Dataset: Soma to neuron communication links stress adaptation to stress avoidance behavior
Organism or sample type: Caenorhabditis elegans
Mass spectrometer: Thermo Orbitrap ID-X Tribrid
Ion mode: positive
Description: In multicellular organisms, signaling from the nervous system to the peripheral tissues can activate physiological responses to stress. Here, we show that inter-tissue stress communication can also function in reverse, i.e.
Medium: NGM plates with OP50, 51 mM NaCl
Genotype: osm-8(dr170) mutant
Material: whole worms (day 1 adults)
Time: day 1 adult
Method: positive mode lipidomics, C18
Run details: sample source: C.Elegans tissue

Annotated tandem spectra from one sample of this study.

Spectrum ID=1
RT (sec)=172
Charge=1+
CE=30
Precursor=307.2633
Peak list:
[83.0492]=72 (C5H7O+)
[95.0858]=54 (C7H11+)
[113.0953]=49 (C7H13O+ (loss of C13H22O))
[137.1324]=79 (C10H17+ (loss of C10H18O2))
[195.1744]=100 (C13H23O+ (loss of C7H12O))
[263.2140]=49
Call: The ion is C20H35O2+. Confidence 0.99.

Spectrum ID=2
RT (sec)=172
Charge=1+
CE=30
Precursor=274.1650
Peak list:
[65.0461]=33
[109.0648]=44 (C7H9O+ (loss of C6H15NO4))
[111.0440]=35 (C6H7O2+ (loss of C7H17NO3))
[111.0808]=33 (C7H11O+ (loss of C6H13NO4))
[113.0598]=39 (C6H9O2+ (loss of C7H15NO3))
[148.0066]=41
[193.1228]=45 (C12H17O2+ (loss of CH7NO3))
[211.1330]=96 (C12H19O3+ (loss of CH5NO2))
[221.1173]=45 (C13H17O3+ (loss of 2 H2O + NH3))
[239.1277]=100 (C13H19O4+ (loss of H2O + NH3))
Call: C13H24NO5+; most likely C13H20O5 as [M+NH4]+. No structure assigned. Confidence 0.95.

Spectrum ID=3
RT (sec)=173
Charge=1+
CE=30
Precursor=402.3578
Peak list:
[283.2630]=100 (C18H35O2+ (loss of C5H13NO2))
[284.2659]=4
[402.3577]=30 (precursor)
Call: The ion is C23H48NO4+. Confidence 0.90.

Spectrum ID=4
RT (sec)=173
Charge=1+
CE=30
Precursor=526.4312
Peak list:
[88.1122]=21
[89.0596]=92
[100.9433]=15
[102.0911]=30
[123.1174]=23 (C9H15+)
[133.0860]=100
[177.1129]=24
[327.1992]=15
Call: The ion is C27H60NO8+. Class: Organooxygen compounds. Confidence 0.99.

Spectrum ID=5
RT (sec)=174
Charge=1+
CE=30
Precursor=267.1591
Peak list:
[95.0852]=52 (C7H11+ (loss of C8H12O4))
[109.1008]=80 (C8H13+ (loss of C7H10O4))
[123.0811]=63 (C8H11O+ (loss of C7H12O3))
[169.0858]=100 (C9H13O3+ (loss of C6H10O))
Call: The ion is C15H23O4+. Confidence 0.99.

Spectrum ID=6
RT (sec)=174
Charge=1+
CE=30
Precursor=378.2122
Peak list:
[74.0965]=53 (C4H12N+)
[81.9094]=33
[97.0646]=90 (C6H9O+)
[99.0440]=100 (C5H7O2+)
[101.0595]=49 (C5H9O2+)
[111.0805]=39 (C7H11O+)
[113.0600]=47 (C6H9O2+)
[131.0704]=77 (C6H11O3+)
[300.8820]=33
Call: Tentative composition C17H32NO8+. Confidence 0.72.

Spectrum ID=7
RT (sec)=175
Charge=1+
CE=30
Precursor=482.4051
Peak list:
[64.0286]=16
[88.1119]=44
[89.0597]=100
[99.0443]=24 (C5H7O2+)
[101.0598]=19 (C5H9O2+)
[133.0861]=64
[177.1131]=21
[198.2340]=17
[283.1762]=32
Call: The ion is C25H56NO7+. Class: Organooxygen compounds. Confidence 0.98.

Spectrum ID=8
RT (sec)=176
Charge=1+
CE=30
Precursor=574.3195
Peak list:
[119.0855]=100 (C9H11+)
[120.0888]=2
[129.0546]=3
[133.0647]=6 (C9H9O+)
[189.0576]=2
[271.1362]=8 (C14H23O3S+)
Call: Level 4: C32H48NO6S+.

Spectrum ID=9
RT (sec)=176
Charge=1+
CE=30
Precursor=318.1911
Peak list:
[59.9252]=33
[97.0646]=97 (C6H9O+)
[99.0441]=100 (C5H7O2+)
[99.0804]=34 (C6H11O+)
[101.0595]=64 (C5H9O2+)
[113.0597]=54 (C6H9O2+)
[157.0859]=41 (C8H13O3+ (loss of C7H15NO3))
[250.9847]=32
Call: Tentative composition C15H28NO6+. Confidence 0.87.

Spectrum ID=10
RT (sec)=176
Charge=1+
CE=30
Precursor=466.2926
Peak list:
[99.0441]=29 (C5H7O2+)
[118.8562]=16
[121.1343]=16
[325.2730]=100 (C20H37O3+ (loss of C2H8NO4P))
[370.6582]=17
Call: The ion is C22H45NO7P+. Confidence 0.95.

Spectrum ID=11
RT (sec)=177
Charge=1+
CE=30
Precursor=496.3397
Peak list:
[68.9369]=6
[88.1122]=14 (C5H14N+)
[89.0595]=13
[104.1071]=66 (C5H14NO+)
[133.0862]=14
[184.0732]=100 (C5H15NO4P+)
[313.2684]=6
[496.3406]=25 (precursor)
Call: The ion is C24H51NO7P+. Class: Glycerophospholipids. Confidence 1.00.

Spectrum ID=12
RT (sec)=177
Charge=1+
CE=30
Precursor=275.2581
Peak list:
[54.9981]=31
[57.0698]=69 (C4H9+)
[70.9775]=35
[71.0855]=57 (C5H11+)
[85.1011]=100 (C6H13+ (loss of C10H22O3))
Call: The ion is C16H35O3+. Confidence 0.99.

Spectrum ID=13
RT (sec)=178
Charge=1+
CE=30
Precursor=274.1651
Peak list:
[101.0595]=55 (C5H9O2+ (loss of C8H15NO3))
[111.0443]=55 (C6H7O2+ (loss of C7H17NO3))
[113.0598]=72 (C6H9O2+ (loss of C7H15NO3))
[193.1233]=90
[211.1322]=57 (C12H19O3+ (loss of CH5NO2))
[221.1181]=68
[239.1277]=100 (C13H19O4+ (loss of H2O + NH3))
[257.1393]=48
Call: C13H24NO5+; most likely C13H20O5 as [M+NH4]+. No structure assigned. Confidence 0.96.
Possible structures for C13H20O5 [M+NH4]+ (probability): CC1CC(C)(C2OC(=O)C(C)C(O)C2C)OC1=O: 0.20 | CC(=O)C1(C)CC2(O)CC(C)(C(C)=O)OC2(C)O1: 0.08 | something else: 0.72

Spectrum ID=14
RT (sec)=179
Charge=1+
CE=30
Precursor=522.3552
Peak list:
[86.0965]=2
[184.0733]=100 (C5H15NO4P+)
Call: The ion is C26H53NO7P+. Confidence 1.00.

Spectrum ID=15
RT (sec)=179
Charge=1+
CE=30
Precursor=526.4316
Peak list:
[57.0698]=12 (C4H9+)
[71.0854]=25 (C5H11+)
[85.1010]=21 (C6H13+)
[88.1119]=21
[89.0596]=100
[102.0911]=20
[133.0859]=71
[177.1128]=24
[181.0861]=11 (C10H13O3+)
[327.2015]=14 (C14H31O8+ (loss of C13H29N))
Call: The ion is C27H60NO8+. Class: Organooxygen compounds. Confidence 1.00.

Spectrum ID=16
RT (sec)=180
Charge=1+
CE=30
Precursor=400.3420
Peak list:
[74.0966]=37 (C4H12N+)
[88.1120]=100 (C5H14N+)
[102.1283]=45 (C6H16N+)
[302.3079]=38
Call: The ion is C23H46NO4+. Confidence 1.00.

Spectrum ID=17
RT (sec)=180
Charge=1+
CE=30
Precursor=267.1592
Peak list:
[81.9064]=75
[109.0647]=88 (C7H9O+ (loss of C8H14O3))
[109.1010]=68 (C8H13+ (loss of C7H10O4))
[121.1014]=76 (C9H13+ (loss of C6H10O4))
[123.0803]=100 (C8H11O+ (loss of C7H12O3))
[169.0858]=91 (C9H13O3+ (loss of C6H10O))
[209.1204]=68
Call: The ion is C15H23O4+. Confidence 1.00.

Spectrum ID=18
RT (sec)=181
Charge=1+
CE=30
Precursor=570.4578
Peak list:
[71.0856]=34 (C5H11+)
[85.1012]=17 (C6H13+)
[88.1120]=12
[89.0596]=100 (C4H9O2+)
[133.0858]=95 (C6H13O3+)
[141.0904]=13 (C8H13O2+)
[177.1120]=35 (C8H17O4+)
Call: C29H64NO9+; most likely C29H60O9 as [M+NH4]+. No structure assigned. Confidence 0.91.
Possible structures for C29H60O9 [M+NH4]+ (probability): CCCCCCCCCCCCCOCCOCCOCCOCCOCCOCCOCCOCCO: 0.12 | CCCCCCCCCCCC(C)OCCOCCOCCOCCOCCOCCOCCOCCO: 0.10 | CCCCCCCCCCOCCOCCOCCOCCOCCOCCOCCOCCOC(C)C: 0.05 | CC(C)CCCCCCCCCCOCCOCCOCCOCCOCCOCCOCCOCCO: 0.03 | something else: 0.70
